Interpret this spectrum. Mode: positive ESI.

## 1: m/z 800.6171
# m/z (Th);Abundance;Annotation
79.0550;0.04;C6H7+
81.0701;0.14;C6H9+
83.0864;0.05;C6H11+
86.0966;0.19;C5H12N+
93.0709;0.04;C7H9+
95.0855;0.13;C7H11+
97.1022;0.03;
107.0867;0.04;
109.1013;0.07;C8H13+
123.1181;0.04;
125.0013;0.05;
146.9819;0.20;
184.0734;1.00;C5H15NO4P+
185.0770;0.06;
597.4999;0.03;
619.4690;0.15;C34H68O7P+
659.5982;0.35;C43H79O4+
660.6004;0.22;
661.6143;0.04;
743.4607;0.09;
Result: The ion is C45H87NO8P+. Confidence 0.99. Elutes at 5.5 min.

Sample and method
Source: Zea mays with Bacillus subtilis
Mass spectrometer: Q-Exactive
Preparation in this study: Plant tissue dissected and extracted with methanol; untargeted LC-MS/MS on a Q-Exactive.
Material: corn plant tissue
Extract: methanol
Treatment: Bacillus subtilis inoculation
Title: Corn-Bacillus Interaction V
